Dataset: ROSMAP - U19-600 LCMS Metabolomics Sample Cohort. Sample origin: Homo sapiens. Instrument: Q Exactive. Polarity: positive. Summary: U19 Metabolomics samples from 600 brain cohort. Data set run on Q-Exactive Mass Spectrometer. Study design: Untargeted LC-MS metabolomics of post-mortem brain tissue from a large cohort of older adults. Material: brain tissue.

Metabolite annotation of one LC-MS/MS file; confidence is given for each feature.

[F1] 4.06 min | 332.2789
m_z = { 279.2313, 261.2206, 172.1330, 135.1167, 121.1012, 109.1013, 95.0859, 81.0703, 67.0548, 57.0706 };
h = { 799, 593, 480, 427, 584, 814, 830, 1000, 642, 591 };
ion = ["C18H31O2+", "C18H29O+", "C9H18NO2+", "C10H15+", "C9H13+", "C8H13+", "C7H11+", "C6H9+", "C5H7+", "C4H9+"]
Annotation: The ion is C18H38NO4+. Confidence 1.00.

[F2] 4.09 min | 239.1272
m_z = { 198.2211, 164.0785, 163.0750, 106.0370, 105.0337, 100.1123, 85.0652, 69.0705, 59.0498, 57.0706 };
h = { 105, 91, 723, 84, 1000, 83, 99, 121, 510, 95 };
ion = ["", "", "C10H11O2+", "", "C7H5O+", "", "C5H9O+", "C5H9+", "C3H7O+", "C4H9+"]
Annotation: Likely formula C13H18O4 ([M+H]+, ion C13H19O4+). Class: Benzene and substituted derivatives. Confidence 0.95.

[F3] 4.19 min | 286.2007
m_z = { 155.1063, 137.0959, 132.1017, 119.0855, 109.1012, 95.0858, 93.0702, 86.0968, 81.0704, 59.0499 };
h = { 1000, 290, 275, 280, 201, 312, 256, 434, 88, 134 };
ion = ["C9H15O2+", "C9H13O+", "C6H14NO2+", "C9H11+", "C8H13+", "C7H11+", "C7H9+", "C5H12N+", "C6H9+", "C3H7O+"]
Annotation: The ion is C15H28NO4+. Confidence 1.00.

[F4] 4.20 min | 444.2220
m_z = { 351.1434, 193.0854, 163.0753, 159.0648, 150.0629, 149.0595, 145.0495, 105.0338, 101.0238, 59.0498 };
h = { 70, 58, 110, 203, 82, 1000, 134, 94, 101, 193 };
ion = ["C18H23O7+", "C11H13O3+", "C10H11O2+", "C7H11O4+", "", "C9H9O2+", "C6H9O4+", "C7H5O+", "C4H5O3+", "C3H7O+"]
Annotation: Likely formula C21H30O9 ([M+NH4]+, ion C21H34NO9+). Confidence 0.97.

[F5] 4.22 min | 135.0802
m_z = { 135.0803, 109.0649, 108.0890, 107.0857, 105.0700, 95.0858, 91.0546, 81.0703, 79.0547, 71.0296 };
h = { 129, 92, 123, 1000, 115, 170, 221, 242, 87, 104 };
ion = ["C9H11O+ (precursor)", "C7H9O+", "", "C8H11+", "C8H9+", "", "C7H7+", "C6H9+", "C6H7+", ""]
Annotation: Likely formula C9H10O ([M+H]+, ion C9H11O+). Confidence 0.85.
Ranked candidates for C9H10O [M+H]+: 3,4-Dimethylbenzaldehyde, Cc1ccc(C=O)cc1C: 0.15; 2,4-Dimethylbenzaldehyde, Cc1ccc(C=O)c(C)c1: 0.07; 3,5-Dimethylbenzaldehyde, Cc1cc(C)cc(C=O)c1: 0.04; not listed: 0.74

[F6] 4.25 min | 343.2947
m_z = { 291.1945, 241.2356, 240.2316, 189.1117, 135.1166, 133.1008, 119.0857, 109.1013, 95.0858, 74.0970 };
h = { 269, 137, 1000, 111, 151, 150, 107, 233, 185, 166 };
ion = ["", "", "C15H30NO+", "", "C10H15+", "C10H13+", "C9H11+", "C8H13+", "C7H11+", "C4H12N+"]
Annotation: The ion is C19H39N2O3+. Confidence 1.00.

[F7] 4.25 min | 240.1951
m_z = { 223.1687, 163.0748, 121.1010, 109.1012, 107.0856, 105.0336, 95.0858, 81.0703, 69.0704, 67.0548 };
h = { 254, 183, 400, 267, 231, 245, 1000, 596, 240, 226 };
ion = ["C14H23O2+", "", "C9H13+", "C8H13+", "C8H11+", "C7H5O+", "C7H11+", "C6H9+", "C5H9+", "C5H7+"]
Annotation: The ion is C14H26NO2+. Confidence 0.99.

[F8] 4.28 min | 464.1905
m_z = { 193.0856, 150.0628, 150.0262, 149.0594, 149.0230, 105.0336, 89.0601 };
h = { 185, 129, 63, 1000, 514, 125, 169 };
ion = ["C11H13O3+", "", "", "C9H9O2+", "C8H5O3+", "C7H5O+", "C4H9O2+"]
Annotation: Likely formula C23H26O9 ([M+NH4]+, ion C23H30NO9+). Confidence 0.99.
Ranked candidates for C23H26O9 [M+NH4]+: O=C(OCCOCCOC(=O)c1ccccc1C(=O)OCCOCCO)c1ccccc1 (in silico): 0.23; not listed: 0.77

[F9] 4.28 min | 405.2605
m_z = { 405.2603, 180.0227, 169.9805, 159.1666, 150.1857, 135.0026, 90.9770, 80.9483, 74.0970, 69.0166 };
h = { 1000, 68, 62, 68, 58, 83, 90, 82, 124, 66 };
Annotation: Unknown.

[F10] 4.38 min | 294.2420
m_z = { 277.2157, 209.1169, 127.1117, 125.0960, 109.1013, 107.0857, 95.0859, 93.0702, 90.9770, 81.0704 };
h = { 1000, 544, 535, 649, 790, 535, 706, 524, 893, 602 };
ion = ["C18H29O2+", "", "C8H15O+", "C8H13O+", "C8H13+", "C8H11+", "C7H11+", "C7H9+", "", "C6H9+"]
Annotation: The ion is C18H32NO2+. Confidence 1.00.

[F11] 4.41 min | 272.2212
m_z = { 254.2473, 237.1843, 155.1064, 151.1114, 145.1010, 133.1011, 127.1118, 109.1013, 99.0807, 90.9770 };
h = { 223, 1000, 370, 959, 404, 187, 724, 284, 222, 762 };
ion = ["", "C15H25O2+", "C9H15O2+", "", "C11H13+", "C10H13+", "C8H15O+", "C8H13+", "C6H11O+", ""]
Annotation: Likely formula C15H26O3 ([M+NH4]+, ion C15H30NO3+). Confidence 0.94.

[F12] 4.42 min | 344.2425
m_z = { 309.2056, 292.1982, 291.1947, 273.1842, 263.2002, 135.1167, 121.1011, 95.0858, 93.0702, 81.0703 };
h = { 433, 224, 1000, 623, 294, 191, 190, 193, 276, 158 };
ion = ["C18H29O4+", "", "C18H27O3+", "C18H25O2+", "C17H27O2+", "C10H15+", "C9H13+", "C7H11+", "C7H9+", "C6H9+"]
Annotation: Likely formula C18H30O5 ([M+NH4]+, ion C18H34NO5+). Confidence 0.96.
